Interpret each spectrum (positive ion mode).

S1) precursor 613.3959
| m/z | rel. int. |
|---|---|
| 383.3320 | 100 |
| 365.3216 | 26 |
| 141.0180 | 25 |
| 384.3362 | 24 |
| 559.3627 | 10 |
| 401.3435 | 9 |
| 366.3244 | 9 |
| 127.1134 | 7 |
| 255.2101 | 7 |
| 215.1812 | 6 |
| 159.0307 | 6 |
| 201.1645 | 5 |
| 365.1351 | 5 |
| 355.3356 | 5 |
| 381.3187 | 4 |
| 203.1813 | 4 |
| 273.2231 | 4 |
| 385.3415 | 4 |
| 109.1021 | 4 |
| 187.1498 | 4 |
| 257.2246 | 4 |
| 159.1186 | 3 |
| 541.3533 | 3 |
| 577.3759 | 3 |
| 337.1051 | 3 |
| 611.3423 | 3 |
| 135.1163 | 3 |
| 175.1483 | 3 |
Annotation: Ion C33H57O10+, likely [M+H]+ of C33H56O10; structure open. Class: Steroids and steroid derivatives. Estimated probability 0.95. RT = 331 s.
Peak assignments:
  559.3627 = C33H51O7+ (loss of 3 H2O)
  401.3435 = C27H45O2+
  383.3320 = C27H43O+
  355.3356 = C26H43+
  273.2231 = C19H29O+
  255.2101 = C19H27+
  215.1812 = C16H23+
  203.1813 = C15H23+
  201.1645 = C15H21+
  141.0180 = C6H5O4+
  127.1134 = C8H15O+

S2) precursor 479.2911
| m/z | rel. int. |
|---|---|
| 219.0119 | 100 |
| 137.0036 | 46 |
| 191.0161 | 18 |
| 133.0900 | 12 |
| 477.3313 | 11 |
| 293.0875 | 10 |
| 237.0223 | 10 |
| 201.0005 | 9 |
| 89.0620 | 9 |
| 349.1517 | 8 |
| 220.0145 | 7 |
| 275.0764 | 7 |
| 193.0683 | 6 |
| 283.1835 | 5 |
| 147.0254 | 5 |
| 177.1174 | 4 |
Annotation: C25H40FN4O2S+ fits the precursor and fragments; [M+H]+ of C25H39FN4O2S. Structure not assigned. RT = 445 s.
Peak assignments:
  349.1517 = C17H22FN4OS+
  293.0875 = C13H14FN4OS+
  219.0119 = C9H4FN4S+
  191.0161 = C10H7O2S+

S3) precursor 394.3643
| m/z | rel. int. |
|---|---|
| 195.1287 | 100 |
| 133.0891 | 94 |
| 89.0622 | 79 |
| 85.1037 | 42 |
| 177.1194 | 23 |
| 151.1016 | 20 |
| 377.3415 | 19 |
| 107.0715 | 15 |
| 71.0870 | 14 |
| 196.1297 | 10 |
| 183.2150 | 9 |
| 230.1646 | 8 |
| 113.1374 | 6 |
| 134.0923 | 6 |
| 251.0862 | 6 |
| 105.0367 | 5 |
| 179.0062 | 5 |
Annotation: No annotation. RT = 452 s

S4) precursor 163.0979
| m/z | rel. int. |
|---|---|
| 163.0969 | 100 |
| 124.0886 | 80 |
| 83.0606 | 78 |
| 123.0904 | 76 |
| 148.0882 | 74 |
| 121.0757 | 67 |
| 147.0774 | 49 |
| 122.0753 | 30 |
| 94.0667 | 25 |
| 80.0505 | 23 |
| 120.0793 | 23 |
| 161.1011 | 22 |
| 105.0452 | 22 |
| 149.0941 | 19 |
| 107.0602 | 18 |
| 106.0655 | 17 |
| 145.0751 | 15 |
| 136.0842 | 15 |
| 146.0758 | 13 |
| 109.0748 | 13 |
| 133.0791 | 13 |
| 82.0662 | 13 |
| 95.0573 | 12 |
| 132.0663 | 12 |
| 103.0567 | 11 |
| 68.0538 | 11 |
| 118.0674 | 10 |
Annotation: Ion formula C8H11N4+; adduct and structure open. Estimated probability 0.98. RT = 731 s.
Peak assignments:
  163.0969 = C8H11N4+ (precursor)
  124.0886 = C6H10N3+ (loss of C2HN)
  123.0904 = C7H11N2+ (loss of CN2)
  121.0757 = C7H9N2+ (loss of CH2N2)
  109.0748 = C6H9N2+ (loss of C2H2N2)
  107.0602 = C6H7N2+ (loss of C2H4N2)
  106.0655 = C7H8N+ (loss of CH3N3)
  105.0452 = C6H5N2+ (loss of C2H6N2)
  94.0667 = C6H8N+ (loss of C2H3N3)
  83.0606 = C4H7N2+ (loss of C4H4N2)
  82.0662 = C5H8N+ (loss of C3H3N3)
  80.0505 = C5H6N+ (loss of C3H5N3)

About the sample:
Species: Homo sapiens
Acquired on: maXis
Preparation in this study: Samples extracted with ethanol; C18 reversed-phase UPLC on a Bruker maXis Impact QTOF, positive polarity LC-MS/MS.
Method: C18 RP-UPLC maXis Impact positive mode
Clinical group: healthy late preterm infant
Material: feces
